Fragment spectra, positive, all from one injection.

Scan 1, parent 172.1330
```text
109.1014;308 C8H13+ (CH5NO2 lost)
111.1166;30
119.0855;58 C9H11+ (2 H2O + NH3 lost)
130.9662;53
136.1120;49 C9H14N+ (2 H2O lost)
137.0959;105 C9H13O+ (H2O + NH3 lost)
148.9768;68
154.1224;999 C9H16NO+ (H2O lost)
172.1329;335 precursor
```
[M+H]+ of C9H17NO2. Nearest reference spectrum gabapentin, NCC1(CC(=O)O)CCCCC1; the fit is partial, so an isomer is as likely. Class: Organic acids and derivatives > Carboxylic acids and derivatives. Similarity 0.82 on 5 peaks. Elutes at 2.2 min.

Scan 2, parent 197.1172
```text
105.0701;234 C8H9+ (C3H8O3 lost)
107.0856;225 C8H11+ (C3H6O3 lost)
109.0650;259 C7H9O+ (C4H8O2 lost)
109.1013;341 C8H13+ (C3H4O3 lost)
111.0805;113
119.0856;263 C9H11+ (C2H6O3 lost)
121.0648;138 C8H9O+ (C3H8O2 lost)
123.0806;154 C8H11O+ (C3H6O2 lost)
123.1169;138 C9H15+ (C2H2O3 lost)
133.1011;747 C10H13+ (CH2O2 + H2O lost)
137.0597;229 C8H9O2+ (C3H8O lost)
137.0959;546 C9H13O+ (C2H4O2 lost)
151.0758;150 C9H11O2+ (C2H6O lost)
151.1115;576 C10H15O+ (CH2O2 lost)
161.0959;517 C11H13O+ (2 H2O lost)
179.0703;125
179.1062;999 C11H15O2+ (H2O lost)
197.1164;773 precursor
```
Tentative: Loliolide (C11H16O3, [M+H]+), CC1(C)CC(O)CC2(C)OC(=O)C=C12, or a close isomer. Belongs to Organoheterocyclic compounds / Benzofurans. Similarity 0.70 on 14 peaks. Elutes at 2.2 min.

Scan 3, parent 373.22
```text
105.0699;32 C8H9+
107.0857;98 C8H11+
109.0650;38 C7H9O+
109.1013;691 C8H13+
119.0856;340 C9H11+
121.1011;84
123.0804;84 C8H11O+
123.1167;50 C9H15+
133.1010;195 C10H13+
135.1167;999 C10H15+
137.0959;140 C9H13O+
149.1321;64 C11H17+
151.1116;64 C10H15O+
151.1478;113 C11H19+
165.1634;41 C12H21+
175.1478;623 C13H19+
193.1584;621 C13H21O+
211.1689;250 C13H23O2+
```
C19H32O7, seen as [M+H]+. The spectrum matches 3,5,5-Trimethyl-4-[3-(beta-D-glucopyranosyloxy)butyl]-2-cyclohexene-1-one, CC1=CC(=O)CC(C)(C)C1CCC(C)OC1OC(CO)C(O)C(O)C1O (MSI level 2). Could also be CC1=C(CCC(C)OC2OC(CO)C(O)C(O)C2O)C(C)(C)CC(=O)C1. Compound class: Lipids and lipid-like molecules > Fatty Acyls. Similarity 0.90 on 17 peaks. Elutes at 2.8 min.

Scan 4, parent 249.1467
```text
105.0700;93 C8H9+
107.0854;84 C8H11+
109.0651;117 C7H9O+
119.0856;108 C9H11+
121.0648;110 C8H9O+
121.1013;165
123.0805;127 C8H11O+
125.0958;96
133.1011;97 C10H13+
145.1010;110 C11H13+
147.1169;89 C11H15+
161.0959;349 C11H13O+ (C4H8O2 lost)
163.1112;145 C11H15O+ (C4H6O2 lost)
189.1270;91 C13H17O+ (C2H4O2 lost)
203.0585;124
231.1014;85
231.1374;145 C15H19O2+ (H2O lost)
249.1460;999 precursor
```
Level 3: C15H20O3 | [M+H]+ | Eremofortin B or isomer | CC12CC(C(=C)C)C(=O)C=C1C1OC1C(O)C2C Ambiguous: CC(C)=C1CC2(C)C(=CC1=O)C1OC1C(O)C2C fits too. (Organoheterocyclic compounds > Oxepanes). Elutes at 3.9 min.

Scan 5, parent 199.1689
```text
100.0758;82
106.9923;41
107.0857;538 C8H11+ (C4H12O2 lost)
109.1013;164 C8H13+ (C4H10O2 lost)
111.0806;209 C7H11O+ (C5H12O lost)
111.1173;168
115.0754;55 C6H11O2+ (C6H12 lost)
121.1012;451
123.1169;105 C9H15+ (C3H8O2 lost)
125.0023;49
125.0961;218 C8H13O+ (C4H10O lost)
129.0904;36 C7H13O2+ (C5H10 lost)
135.1166;164 C10H15+ (C2H8O2 lost)
139.1117;93 C9H15O+ (C3H8O lost)
139.1479;40
158.1539;39
163.1479;999 C12H19+ (2 H2O lost)
181.1584;294 C12H21O+ (H2O lost)
```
C12H22O2, [M+H]+: gamma-Dodecalactone or an isomer (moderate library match). CCCCCCCCC1CCC(=O)O1. Class: Lactones. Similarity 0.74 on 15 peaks. Elutes at 3.9 min.

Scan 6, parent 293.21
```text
107.0860;214 C8H11+
109.1014;178 C8H13+
119.0855;205 C9H11+
121.1014;160
123.0417;163
123.0806;211 C8H11O+
133.1008;196 C10H13+
135.0803;152 C9H11O+
145.1010;198 C11H13+
147.1165;169 C11H15+
149.0959;330 C10H13O+
151.1115;327 C10H15O+
163.1115;256 C11H15O+
177.1273;199 C12H17O+
229.1940;163
257.1896;386 C18H25O+ (2 H2O lost)
275.1999;999 C18H27O2+ (H2O lost)
293.2104;537 precursor
```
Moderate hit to 8-[3-oxo-2-[(E)-pent-2-enyl]cyclopenten-1-yl]octanoic acid, CCC=CCC1=C(CCCCCCCC(=O)O)CCC1=O; C18H28O3 as [M+H]+. The formula is firmer than the structure. Class: Lipids and lipid-like molecules > Fatty Acyls. Elutes at 4.2 min.

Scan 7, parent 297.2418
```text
107.0857;615 C8H11+
109.1014;999 C8H13+
111.0805;189
113.0962;596 C7H13O+
121.1013;631
123.1168;401 C9H15+
125.0960;481 C8H13O+
133.1010;431 C10H13+
135.1167;810 C10H15+
137.1324;251 C10H17+
147.1166;221 C11H15+
149.1324;473 C11H17+
153.1272;325 C10H17O+
173.1323;204
233.2252;187 C17H29+ (CH2O2 + H2O lost)
243.2101;296 C18H27+ (3 H2O lost)
261.2207;492 C18H29O+ (2 H2O lost)
279.2312;708 C18H31O2+ (H2O lost)
```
[M+H]+ of C18H32O3. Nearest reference: FA 18:2;O; the fit is partial. Class: fatty acid. Elutes at 4.4 min.

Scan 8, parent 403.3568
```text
105.0700;104 C8H9+
109.1014;152 C8H13+
133.1010;127 C10H13+
135.1166;124 C10H15+
145.1009;125 C11H13+
147.1165;137 C11H15+
149.1324;97 C11H17+
159.1166;336 C12H15+
161.1322;122 C12H17+
171.1376;544
173.1322;123 C13H17+
187.1480;109 C14H19+
201.1634;119 C15H21+
213.1635;133 C16H21+
241.1943;105
255.2104;89
367.3352;541 C27H43+ (2 H2O lost)
385.3458;999 C27H45O+ (H2O lost)
```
C27H48O3, [M+H-H2O]+: Trihydroxycoprostane or an isomer (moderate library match). CC(C)CCCC(C)C1CCC2C3C(O)CC4CC(O)CCC4(C)C3CC(O)C12C. (Steroids and steroid derivatives). Elutes at 6.7 min.

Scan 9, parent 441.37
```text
107.0857;344 C8H11+
109.1013;581 C8H13+
119.0855;205 C9H11+
121.1012;349
123.1168;299 C9H15+
125.0596;178
133.1012;218 C10H13+
135.1167;343 C10H15+
137.1322;179 C10H17+
147.1166;259 C11H15+
149.0959;999 C10H13O+
149.1323;336 C11H17+
161.1323;188 C12H17+
163.1113;189
163.1477;179 C12H19+
287.2363;285
423.3646;228
441.3726;582 precursor
```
Level 3: C30H48O2 | [M+H]+ | 22-Hydoxy-2-hopen-1-one or isomer | CC(C)(O)C1CCC2(C)C1CCC1(C)C2CCC2C3(C)C(=O)C=CC(C)(C)C3CCC21C Could also be 11-oxo-alpha-amyrin (CC1CCC2(C)CCC3(C)C(=CC(=O)C4C5(C)CCC(O)C(C)(C)C5CCC43C)C2C1C). Elutes at 7.8 min.

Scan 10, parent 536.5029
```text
109.0647;46
109.1015;76 C8H13+
123.1170;61 C9H15+
133.1011;22 C10H13+
135.1168;25 C10H15+
185.1535;49
186.1572;23
238.2532;24
252.2680;41
256.2636;76 C16H34NO+
262.2526;233 C18H32N+
263.2367;150 C18H31O+
268.2632;27 C17H34NO+
280.2630;999 C18H34NO+
298.2737;231 C18H36NO2+
299.0614;92
308.2942;77
518.4908;75 C34H64NO2+ (H2O lost)
```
C34H65NO3, [M+H]+: Cer 18:2;O2/16:0 or an isomer (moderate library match). Belongs to ceramide. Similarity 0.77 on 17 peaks. Elutes at 8.2 min.

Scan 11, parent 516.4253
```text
109.1013;193 C8H13+
127.1117;906 C8H15O+
137.1325;62
155.1428;324 C10H19O+
327.2523;639 C19H35O4+
355.2835;999 C21H39O4+
```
Lipid TG 26:0 (C29H54O6, [M+NH4]+), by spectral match. (triacylglycerol). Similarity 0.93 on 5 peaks. Elutes at 8.4 min.

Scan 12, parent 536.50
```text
167.0555;25
250.2530;83 C17H32N+
252.2681;288 C17H34N+
262.2524;665 C18H32N+
264.2682;999 C18H34N+
280.2625;116 C18H34NO+
282.2794;84 C18H36NO+
299.0618;114
344.9766;21
```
Level 3: Cer 34:2;O2 | C34H65NO3 | [M+H]+. Elutes at 8.6 min.

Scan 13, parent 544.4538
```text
109.1014;233 C8H13+
127.1118;786 C8H15O+
137.1324;120 C10H17+
155.1429;649 C10H19O+
183.1742;113
327.2523;202 C19H35O4+
355.2837;999 C21H39O4+
383.3150;783 C23H43O4+
```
C31H58O6, seen as [M+NH4]+: TG 28:0. Compound class: triacylglycerol. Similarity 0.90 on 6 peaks. Elutes at 8.6 min.

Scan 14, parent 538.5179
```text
236.2366;24
250.2522;26
252.2681;111 C17H34N+
264.2681;999 C18H34N+
282.2780;145 C18H36NO+
283.2833;26
```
Fragments are those of a ceramide. Mass fits Cer 18:1;O2/16:0, C34H67NO3, as [M+H]+. Double-bond positions are not determined. Elutes at 8.8 min.

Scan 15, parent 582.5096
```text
107.0859;46 C8H11+
109.1016;171 C8H13+
111.0806;83 C7H11O+
111.1173;95 C8H15+
121.1013;228
123.1170;138 C9H15+
135.1169;225 C10H15+
149.1323;108 C11H17+
219.2099;139 C16H27+
237.2207;147 C16H29O+
277.2155;86 C18H29O2+
283.2274;73 C17H31O3+
283.2621;182 C18H35O2+
285.2412;113 C17H33O3+
311.2574;999 C19H35O3+
337.2717;45
339.2883;87 C21H39O3+
547.4741;96
```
Level 3: DG 16:1_16:1 | C35H64O5 | [M+NH4]+. Elutes at 8.8 min.

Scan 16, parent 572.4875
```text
109.1014;392 C8H13+
123.1169;66 C9H15+
127.1117;696 C8H15O+
137.1323;96 C10H17+
155.1428;636 C10H19O+
165.1633;46 C12H21+
183.1742;347 C12H23O+
281.2469;21
309.2773;26
327.2522;55 C19H35O4+
355.2836;766 C21H39O4+
383.3148;999 C23H43O4+
411.3461;682 C25H47O4+
447.3495;36
```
triacylglycerol; TG 30:0; C33H62O6; [M+NH4]+. Elutes at 8.8 min.

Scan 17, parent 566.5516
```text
236.2370;112 C16H30N+
250.2523;38
252.2681;121 C17H34N+
264.2680;999 C18H34N+
282.2778;162 C18H36NO+
283.2823;42
292.2993;70 C20H38N+
310.3078;55
311.3132;57
```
Head-group and chain ions give ceramide: Cer 18:1;O2/18:0, C36H71NO3, [M+H]+. Elutes at 9.2 min.

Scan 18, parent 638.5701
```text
107.0856;28
109.1013;77 C8H13+
111.1171;37
121.1013;83
123.1170;32
135.1165;110 C10H15+
149.1320;62 C11H17+
247.2413;58 C18H31+
265.2522;88 C18H33O+
339.2887;999 C21H39O3+
603.5353;130 C39H71O4+ (H2O + NH3 lost)
```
Fragments are those of a diacylglycerol. Mass fits DG 18:1_18:1, C39H72O5, as [M+NH4]+. Elutes at 9.4 min.

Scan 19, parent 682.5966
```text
109.1016;576 C8H13+
121.1012;67
127.1116;700 C8H15O+
135.1165;76 C10H15+
135.1576;54
183.1742;358 C12H23O+
265.2525;232 C18H33O+
343.6653;60
383.3151;999 C23H43O4+
465.3922;386 C29H53O4+
521.4577;522 C33H61O4+
```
Level 3: TG 38:1 | C41H76O6 | [M+NH4]+. Elutes at 10.1 min.

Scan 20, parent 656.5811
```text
109.1013;811 C8H13+
111.1168;29
123.1168;268 C9H15+
127.1116;472 C8H15O+
137.1322;122 C10H17+
155.1425;49 C10H19O+
165.1635;53 C12H21+
183.1743;536 C12H23O+
211.2050;142 C14H27O+
239.2362;104 C16H31O+
355.2833;165 C21H39O4+
383.3146;823 C23H43O4+
411.3461;529 C25H47O4+
439.3769;999 C27H51O4+
447.3476;35
467.4079;150 C29H55O4+
495.4398;521 C31H59O4+
523.4709;228 C33H63O4+
```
[M+NH4]+ of TG 36:0, C39H74O6 (rule-based lipid annotation). Elutes at 10.1 min.

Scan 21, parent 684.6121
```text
109.1014;607 C8H13+
111.1171;28
123.1167;164 C9H15+
127.1116;173 C8H15O+
137.1322;70 C10H17+
155.1428;77 C10H19O+
165.1638;68 C12H21+
183.1740;490 C12H23O+
200.2003;23
211.2055;178 C14H27O+
267.2686;24
359.0276;36
383.3138;236 C23H43O4+
411.3463;294 C25H47O4+
439.3771;559 C27H51O4+
467.4084;999 C29H55O4+
495.4402;140 C31H59O4+
523.4710;240 C33H63O4+
```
triacylglycerol; TG 38:0; C41H78O6; [M+NH4]+. Elutes at 11.0 min.

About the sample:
Organisms in the study include: Homo sapiens, Felis catus
Mass spectrometer: qExactive
Extract: 70% methanol swab extract
Method: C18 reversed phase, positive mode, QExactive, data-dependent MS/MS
Data set: Fermentation Festival Samples GNPS
Keywords: Fermentation
Repository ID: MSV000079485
